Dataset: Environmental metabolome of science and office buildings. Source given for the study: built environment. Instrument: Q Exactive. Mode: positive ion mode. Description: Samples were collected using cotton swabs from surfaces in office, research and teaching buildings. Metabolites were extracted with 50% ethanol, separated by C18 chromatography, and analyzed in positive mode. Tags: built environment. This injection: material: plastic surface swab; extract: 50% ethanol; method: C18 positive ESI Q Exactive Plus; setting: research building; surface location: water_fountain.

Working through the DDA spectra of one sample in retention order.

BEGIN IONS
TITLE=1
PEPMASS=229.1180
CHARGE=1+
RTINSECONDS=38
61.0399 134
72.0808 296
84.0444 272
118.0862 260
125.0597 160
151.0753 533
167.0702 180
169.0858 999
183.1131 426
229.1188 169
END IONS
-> The ion is C10H17N2O4+.
Fragment ions: 72.0808 = C4H10N+ | 84.0444 = C4H6NO+ | 118.0862 = C5H12NO2+ | 125.0597 = C7H9O2+ | 151.0753 = C9H11O2+ | 167.0702 = C9H11O3+ | 169.0858 = C9H13O3+ | 183.1131 = C9H15N2O2+ | 229.1188 = C10H17N2O4+ (precursor)

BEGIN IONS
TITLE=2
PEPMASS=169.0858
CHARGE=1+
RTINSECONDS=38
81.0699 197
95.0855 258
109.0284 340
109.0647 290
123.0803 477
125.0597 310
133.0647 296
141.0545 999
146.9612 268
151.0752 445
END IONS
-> The ion is C9H13O3+. Possibly formed in the source.
Fragment ions: 81.0699 = C6H9+ | 95.0855 = C7H11+ | 109.0284 = C6H5O2+ | 109.0647 = C7H9O+ | 123.0803 = C8H11O+ | 125.0597 = C7H9O2+ | 133.0647 = C9H9O+ | 141.0545 = C7H9O3+ | 151.0752 = C9H11O2+

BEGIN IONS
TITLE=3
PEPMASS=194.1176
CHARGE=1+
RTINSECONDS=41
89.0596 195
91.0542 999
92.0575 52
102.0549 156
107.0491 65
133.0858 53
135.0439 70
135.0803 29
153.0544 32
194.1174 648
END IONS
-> The ion is C11H16NO2+.
Fragment ions: 91.0542 = C7H7+ | 102.0549 = C4H8NO2+ | 107.0491 = C7H7O+ | 135.0439 = C8H7O2+ | 194.1174 = C11H16NO2+ (precursor)

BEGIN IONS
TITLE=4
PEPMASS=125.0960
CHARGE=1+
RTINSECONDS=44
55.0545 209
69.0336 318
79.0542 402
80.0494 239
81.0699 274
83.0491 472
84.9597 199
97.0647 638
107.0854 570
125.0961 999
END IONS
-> The ion is C8H13O+. Possibly formed in the source.
Fragment ions: 55.0545 = C4H7+ | 69.0336 = C4H5O+ | 79.0542 = C6H7+ | 81.0699 = C6H9+ | 83.0491 = C5H7O+ | 97.0647 = C6H9O+ | 107.0854 = C8H11+ | 125.0961 = C8H13O+ (precursor)

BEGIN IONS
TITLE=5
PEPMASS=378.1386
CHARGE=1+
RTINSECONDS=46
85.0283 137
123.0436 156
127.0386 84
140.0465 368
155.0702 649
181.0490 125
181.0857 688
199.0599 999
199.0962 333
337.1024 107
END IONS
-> Glucosyringic acid, COc1cc(C(=O)O)cc(OC)c1OC1OC(CO)C(O)C(O)C1O or a close isomer (C15H20O10, [M+NH4]+).
Possible structures for C15H20O10 [M+NH4]+ (probability): Glucosyringic acid, COc1cc(C(=O)O)cc(OC)c1OC1OC(CO)C(O)C(O)C1O, p=0.35 | Benzoic acid + 1O, 2MeO, O-Hex, COc1cc(C(=O)OC2OC(CO)C(O)C(O)C2O)cc(OC)c1O, p=0.18 | none of these, p=0.47
Fragment ions: 85.0283 = C4H5O2+ | 123.0436 = C7H7O2+ | 127.0386 = C6H7O3+ | 140.0465 = C7H8O3+• | 155.0702 = C8H11O3+ | 181.0490 = C9H9O4+ | 181.0857 = C10H13O3+ | 199.0599 = C9H11O5+ | 199.0962 = C10H15O4+

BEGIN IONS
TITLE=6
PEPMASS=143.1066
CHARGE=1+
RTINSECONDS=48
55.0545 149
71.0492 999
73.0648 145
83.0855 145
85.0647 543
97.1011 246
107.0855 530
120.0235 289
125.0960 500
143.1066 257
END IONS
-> The ion is C8H15O2+.
Fragment ions: 55.0545 = C4H7+ | 71.0492 = C4H7O+ | 73.0648 = C4H9O+ | 83.0855 = C6H11+ | 85.0647 = C5H9O+ | 97.1011 = C7H13+ | 107.0855 = C8H11+ | 125.0960 = C8H13O+ | 143.1066 = C8H15O2+ (precursor)

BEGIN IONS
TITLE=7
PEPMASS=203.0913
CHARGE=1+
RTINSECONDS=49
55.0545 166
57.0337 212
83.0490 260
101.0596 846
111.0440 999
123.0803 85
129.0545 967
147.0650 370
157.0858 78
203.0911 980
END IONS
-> Ion C9H15O5+, likely [M+H]+ of C9H14O5; structure open.
Possible structures (probability): 6-(2,3-dihydroxypropoxy)-6-oxohexanoic acid, O=C(O)CCCCC(=O)OCC(O)CO as [M+H-H2O]+, p=0.09 | 6-(oxiran-2-ylmethoxy)-6-oxohexanoic acid, O=C(O)CCCCC(=O)OCC1CO1 as [M+H]+, p=0.03 | O=C1CCCCC(=O)OCC(O)CO1 as [M+H]+ (in silico), p=0.03 | none of these, p=0.85
Fragment ions: 55.0545 = C4H7+ | 57.0337 = C3H5O+ | 83.0490 = C5H7O+ | 101.0596 = C5H9O2+ | 111.0440 = C6H7O2+ | 123.0803 = C8H11O+ | 129.0545 = C6H9O3+ | 147.0650 = C6H11O4+ | 157.0858 = C8H13O3+ | 203.0911 = C9H15O5+ (precursor)

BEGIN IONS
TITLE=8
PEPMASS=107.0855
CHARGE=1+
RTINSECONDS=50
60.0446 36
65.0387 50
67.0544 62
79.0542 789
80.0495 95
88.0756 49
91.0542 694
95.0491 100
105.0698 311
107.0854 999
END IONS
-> The ion is C8H11+. Possibly formed in the source.
Fragment ions: 65.0387 = C5H5+ | 67.0544 = C5H7+ | 79.0542 = C6H7+ | 91.0542 = C7H7+ | 107.0854 = C8H11+ (precursor)

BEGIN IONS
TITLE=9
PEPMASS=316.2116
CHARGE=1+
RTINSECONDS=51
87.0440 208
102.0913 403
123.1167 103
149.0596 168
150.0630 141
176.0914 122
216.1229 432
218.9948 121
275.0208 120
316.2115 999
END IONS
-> Ion C16H30NO5+, likely [M+H]+ of C16H29NO5; structure open.
Possible structures for C16H29NO5 [M+H]+ (probability): COC(=O)CCC(=O)OCCN1C(C)(C)CC(O)CC1(C)C, p=0.49 | C=C(CC(=O)OC)OOCCN1C(C)(C)CC(O)CC1(C)C, p=0.06 | COC(=O)CCC(=O)OCCN1C(C)(C)CCC(O)C1(C)C, p=0.03 | none of these, p=0.42
Fragment ions: 87.0440 = C4H7O2+ | 102.0913 = C5H12NO+ | 123.1167 = C9H15+ | 149.0596 = C9H9O2+ | 176.0914 = C7H14NO4+ | 216.1229 = C10H18NO4+ | 316.2115 = C16H30NO5+ (precursor)

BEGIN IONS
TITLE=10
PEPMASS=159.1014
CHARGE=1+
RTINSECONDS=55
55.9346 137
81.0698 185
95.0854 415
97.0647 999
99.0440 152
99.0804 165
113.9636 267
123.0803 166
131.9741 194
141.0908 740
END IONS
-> Ion C8H15O3+, likely [M+H]+ of C8H14O3; structure open.
Fragment ions: 81.0698 = C6H9+ | 95.0854 = C7H11+ | 97.0647 = C6H9O+ | 99.0440 = C5H7O2+ | 99.0804 = C6H11O+ | 123.0803 = C8H11O+ | 141.0908 = C8H13O2+

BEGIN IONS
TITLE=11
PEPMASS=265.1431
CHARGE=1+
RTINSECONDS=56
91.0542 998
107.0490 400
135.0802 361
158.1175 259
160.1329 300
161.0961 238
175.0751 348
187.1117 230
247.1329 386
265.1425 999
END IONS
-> Ion C15H21O4+, likely [M+H]+ of C15H20O4; structure open.
Fragment ions: 91.0542 = C7H7+ | 107.0490 = C7H7O+ | 135.0802 = C9H11O+ | 161.0961 = C11H13O+ | 175.0751 = C11H11O2+ | 187.1117 = C13H15O+ | 247.1329 = C15H19O3+ | 265.1425 = C15H21O4+ (precursor)

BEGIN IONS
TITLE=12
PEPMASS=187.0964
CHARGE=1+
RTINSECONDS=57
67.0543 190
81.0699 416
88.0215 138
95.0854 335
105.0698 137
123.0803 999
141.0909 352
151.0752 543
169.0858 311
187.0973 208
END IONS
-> The ion is C9H15O4+.
Fragment ions: 67.0543 = C5H7+ | 81.0699 = C6H9+ | 95.0854 = C7H11+ | 105.0698 = C8H9+ | 123.0803 = C8H11O+ | 141.0909 = C8H13O2+ | 151.0752 = C9H11O2+ | 169.0858 = C9H13O3+ | 187.0973 = C9H15O4+ (precursor)

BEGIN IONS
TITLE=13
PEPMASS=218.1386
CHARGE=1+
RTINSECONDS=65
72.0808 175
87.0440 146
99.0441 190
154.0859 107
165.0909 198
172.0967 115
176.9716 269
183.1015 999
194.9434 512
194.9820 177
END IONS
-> Ion C10H20NO4+, likely [M+NH4]+ of C10H16O4; structure open.
Fragment ions: 87.0440 = C4H7O2+ | 99.0441 = C5H7O2+ | 154.0859 = C8H12NO2+ | 165.0909 = C10H13O2+ | 172.0967 = C8H14NO3+ | 183.1015 = C10H15O3+

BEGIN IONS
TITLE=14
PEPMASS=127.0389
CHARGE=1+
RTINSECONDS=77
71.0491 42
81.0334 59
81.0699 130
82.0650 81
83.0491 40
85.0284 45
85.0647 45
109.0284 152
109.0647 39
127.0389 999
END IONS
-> The ion is C6H7O3+.
Fragment ions: 71.0491 = C4H7O+ | 81.0334 = C5H5O+ | 83.0491 = C5H7O+ | 85.0284 = C4H5O2+ | 109.0284 = C6H5O2+ | 127.0389 = C6H7O3+ (precursor)

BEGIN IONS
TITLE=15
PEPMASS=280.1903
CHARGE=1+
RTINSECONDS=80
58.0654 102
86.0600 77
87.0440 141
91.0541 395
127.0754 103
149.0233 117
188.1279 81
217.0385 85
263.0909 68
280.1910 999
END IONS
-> The ion is C16H26NO3+.
Fragment ions: 58.0654 = C3H8N+ | 86.0600 = C4H8NO+ | 87.0440 = C4H7O2+ | 91.0541 = C7H7+ | 127.0754 = C7H11O2+ | 149.0233 = C8H5O3+ | 188.1279 = C9H18NO3+ | 280.1910 = C16H26NO3+ (precursor)

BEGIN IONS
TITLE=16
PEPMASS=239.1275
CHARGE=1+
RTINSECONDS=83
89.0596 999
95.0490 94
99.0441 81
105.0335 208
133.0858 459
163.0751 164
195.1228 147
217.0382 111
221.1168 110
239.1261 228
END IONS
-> Ion C13H19O4+, likely [M+H]+ of C13H18O4; structure open.
Fragment ions: 89.0596 = C4H9O2+ | 95.0490 = C6H7O+ | 99.0441 = C5H7O2+ | 105.0335 = C7H5O+ | 133.0858 = C6H13O3+ | 163.0751 = C10H11O2+ | 221.1168 = C13H17O3+ | 239.1261 = C13H19O4+ (precursor)

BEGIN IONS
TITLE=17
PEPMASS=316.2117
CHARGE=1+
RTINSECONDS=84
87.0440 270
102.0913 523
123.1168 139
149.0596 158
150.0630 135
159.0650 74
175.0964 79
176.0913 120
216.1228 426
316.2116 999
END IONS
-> Ion C16H30NO5+, likely [M+H]+ of C16H29NO5; structure open.
Possible structures for C16H29NO5 [M+H]+ (probability): COC(=O)CCC(=O)OCCN1C(C)(C)CC(O)CC1(C)C, p=0.49 | C=C(CC(=O)OC)OOCCN1C(C)(C)CC(O)CC1(C)C, p=0.06 | COC(=O)CCC(=O)OCCN1C(C)(C)CCC(O)C1(C)C, p=0.03 | none of these, p=0.42
Fragment ions: 87.0440 = C4H7O2+ | 102.0913 = C5H12NO+ | 123.1168 = C9H15+ | 149.0596 = C9H9O2+ | 159.0650 = C7H11O4+ | 175.0964 = C8H15O4+ | 176.0913 = C7H14NO4+ | 216.1228 = C10H18NO4+ | 316.2116 = C16H30NO5+ (precursor)

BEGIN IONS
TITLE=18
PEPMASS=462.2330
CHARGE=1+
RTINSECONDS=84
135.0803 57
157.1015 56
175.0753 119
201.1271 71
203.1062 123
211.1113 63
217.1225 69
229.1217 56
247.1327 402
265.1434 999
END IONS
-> Ion C21H36NO10+, likely [M+NH4]+ of C21H32O10; structure open. Likely class: Prenol lipids.
Possible structures for C21H32O10 [M+NH4]+ (probability): dihydrophaseic acid 4-O-glucoside, CC(C=CC1(O)C2(C)COC1(C)CC(OC1OC(CO)C(O)C(O)C1O)C2)=CC(=O)O, p=0.43 | CC1C2(OC3OC(CO)C(O)C(O)C3O)CC34CC(=O)OC3(CC(O)C4C)C1(C)CO2, p=0.11 | none of these, p=0.46
Fragment ions: 135.0803 = C9H11O+ | 157.1015 = C12H13+ | 175.0753 = C11H11O2+ | 201.1271 = C14H17O+ | 203.1062 = C13H15O2+ | 211.1113 = C15H15O+ | 217.1225 = C14H17O2+ | 229.1217 = C15H17O2+ | 247.1327 = C15H19O3+ | 265.1434 = C15H21O4+

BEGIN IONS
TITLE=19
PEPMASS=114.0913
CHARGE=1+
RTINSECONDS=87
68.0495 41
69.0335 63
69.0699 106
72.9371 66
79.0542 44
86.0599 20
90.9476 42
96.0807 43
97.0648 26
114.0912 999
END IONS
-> The ion is C6H12NO+.
Fragment ions: 68.0495 = C4H6N+ | 69.0335 = C4H5O+ | 69.0699 = C5H9+ | 79.0542 = C6H7+ | 86.0599 = C4H8NO+ | 96.0807 = C6H10N+ | 97.0648 = C6H9O+ | 114.0912 = C6H12NO+ (precursor)

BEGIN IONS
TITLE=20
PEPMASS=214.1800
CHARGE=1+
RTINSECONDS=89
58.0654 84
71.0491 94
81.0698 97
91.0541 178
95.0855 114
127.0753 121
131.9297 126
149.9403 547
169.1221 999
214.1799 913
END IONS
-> The ion is C12H24NO2+.
Fragment ions: 58.0654 = C3H8N+ | 71.0491 = C4H7O+ | 81.0698 = C6H9+ | 91.0541 = C7H7+ | 95.0855 = C7H11+ | 127.0753 = C7H11O2+ | 169.1221 = C10H17O2+ | 214.1799 = C12H24NO2+ (precursor)

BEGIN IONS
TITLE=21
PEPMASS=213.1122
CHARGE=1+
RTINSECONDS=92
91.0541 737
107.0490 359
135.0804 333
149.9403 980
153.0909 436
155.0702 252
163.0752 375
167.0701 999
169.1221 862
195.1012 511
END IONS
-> Ion C11H17O4+, likely [M+H]+ of C11H16O4; structure open.
Fragment ions: 91.0541 = C7H7+ | 107.0490 = C7H7O+ | 135.0804 = C9H11O+ | 153.0909 = C9H13O2+ | 155.0702 = C8H11O3+ | 163.0752 = C10H11O2+ | 167.0701 = C9H11O3+ | 169.1221 = C10H17O2+ | 195.1012 = C11H15O3+

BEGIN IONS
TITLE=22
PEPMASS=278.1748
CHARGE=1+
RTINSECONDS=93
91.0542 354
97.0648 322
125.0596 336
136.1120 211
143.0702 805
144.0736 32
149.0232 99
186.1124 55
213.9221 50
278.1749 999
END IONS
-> The ion is C16H24NO3+.
Possible structures for C16H24NO3 [M]+ (probability): C[N+](C)(CCCC(=O)CCC(=O)O)Cc1ccccc1 (in silico), p=0.14 | none of these, p=0.86
Fragment ions: 91.0542 = C7H7+ | 97.0648 = C6H9O+ | 125.0596 = C7H9O2+ | 136.1120 = C9H14N+ | 143.0702 = C7H11O3+ | 149.0232 = C8H5O3+ | 186.1124 = C9H16NO3+ | 278.1749 = C16H24NO3+ (precursor)

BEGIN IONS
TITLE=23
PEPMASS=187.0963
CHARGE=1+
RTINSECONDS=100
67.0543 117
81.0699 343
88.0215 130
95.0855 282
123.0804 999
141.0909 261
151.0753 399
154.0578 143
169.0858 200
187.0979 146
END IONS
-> The ion is C9H15O4+.
Fragment ions: 67.0543 = C5H7+ | 81.0699 = C6H9+ | 95.0855 = C7H11+ | 123.0804 = C8H11O+ | 141.0909 = C8H13O2+ | 151.0753 = C9H11O2+ | 169.0858 = C9H13O3+ | 187.0979 = C9H15O4+ (precursor)

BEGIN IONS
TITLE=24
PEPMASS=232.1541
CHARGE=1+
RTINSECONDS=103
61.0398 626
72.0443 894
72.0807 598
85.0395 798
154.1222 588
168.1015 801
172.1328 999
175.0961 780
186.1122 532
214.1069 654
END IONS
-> The ion is C11H22NO4+.
Fragment ions: 72.0443 = C3H6NO+ | 72.0807 = C4H10N+ | 154.1222 = C9H16NO+ | 168.1015 = C9H14NO2+ | 172.1328 = C9H18NO2+ | 175.0961 = C8H15O4+ | 186.1122 = C9H16NO3+

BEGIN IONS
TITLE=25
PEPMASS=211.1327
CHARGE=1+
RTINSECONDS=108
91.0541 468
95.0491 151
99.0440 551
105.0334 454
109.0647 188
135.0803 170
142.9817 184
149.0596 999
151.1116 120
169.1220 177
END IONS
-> The ion is C12H19O3+.
Fragment ions: 91.0541 = C7H7+ | 95.0491 = C6H7O+ | 99.0440 = C5H7O2+ | 105.0334 = C7H5O+ | 109.0647 = C7H9O+ | 135.0803 = C9H11O+ | 149.0596 = C9H9O2+ | 151.1116 = C10H15O+ | 169.1220 = C10H17O2+

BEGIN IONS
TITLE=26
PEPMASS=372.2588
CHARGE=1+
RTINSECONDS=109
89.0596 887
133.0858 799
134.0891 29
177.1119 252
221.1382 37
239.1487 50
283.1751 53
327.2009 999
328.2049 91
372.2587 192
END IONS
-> Ion C16H38NO8+, likely [M+NH4]+ of C16H34O8; structure open.
Possible structures for C16H34O8 [M+NH4]+ (probability): CCOCCOCCOCCOCCOCCOCCOCCO, p=0.20 | none of these, p=0.80
Fragment ions: 89.0596 = C4H9O2+ | 133.0858 = C6H13O3+ | 177.1119 = C8H17O4+ | 239.1487 = C10H23O6+ | 283.1751 = C12H27O7+ | 327.2009 = C14H31O8+ | 372.2587 = C16H38NO8+ (precursor)

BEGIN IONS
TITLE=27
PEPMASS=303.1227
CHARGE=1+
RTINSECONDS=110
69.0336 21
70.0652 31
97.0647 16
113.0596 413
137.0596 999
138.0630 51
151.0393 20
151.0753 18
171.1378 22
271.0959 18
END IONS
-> Ion C17H19O5+, likely [M+H]+ of C17H18O5; structure open.
Fragment ions: 113.0596 = C6H9O2+ | 137.0596 = C8H9O2+

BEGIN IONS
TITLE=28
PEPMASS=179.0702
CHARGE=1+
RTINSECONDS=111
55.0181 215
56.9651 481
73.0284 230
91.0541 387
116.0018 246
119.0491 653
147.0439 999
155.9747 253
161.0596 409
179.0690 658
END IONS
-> Ion C10H11O3+, likely [M+H]+ of C10H10O3; structure open.
Possible structures for C10H10O3 [M+H]+ (probability): Coniferyl aldehyde, COc1cc(C=CC=O)ccc1O, p=0.16 | 3-(3-hydroxy-4-methoxyphenyl)prop-2-enal, COc1ccc(C=CC=O)cc1O, p=0.05 | Methyl 4-hydroxycinnamate, COC(=O)C=Cc1ccc(O)cc1, p=0.05 | none of these, p=0.74
Fragment ions: 55.0181 = C3H3O+ | 73.0284 = C3H5O2+ | 91.0541 = C7H7+ | 119.0491 = C8H7O+ | 147.0439 = C9H7O2+ | 161.0596 = C10H9O2+ | 179.0690 = C10H11O3+ (precursor)

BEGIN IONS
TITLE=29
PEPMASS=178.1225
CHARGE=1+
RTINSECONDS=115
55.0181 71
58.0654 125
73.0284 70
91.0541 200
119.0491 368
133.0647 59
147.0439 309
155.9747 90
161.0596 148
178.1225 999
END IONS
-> The ion is C11H16NO+.
Fragment ions: 55.0181 = C3H3O+ | 58.0654 = C3H8N+ | 91.0541 = C7H7+ | 119.0491 = C8H7O+ | 133.0647 = C9H9O+ | 178.1225 = C11H16NO+ (precursor)

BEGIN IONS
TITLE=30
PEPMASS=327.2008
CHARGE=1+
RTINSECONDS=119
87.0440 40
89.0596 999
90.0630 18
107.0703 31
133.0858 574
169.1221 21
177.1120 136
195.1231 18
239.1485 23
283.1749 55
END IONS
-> The ion is C14H31O8+.
Fragment ions: 87.0440 = C4H7O2+ | 89.0596 = C4H9O2+ | 133.0858 = C6H13O3+ | 177.1120 = C8H17O4+ | 283.1749 = C12H27O7+
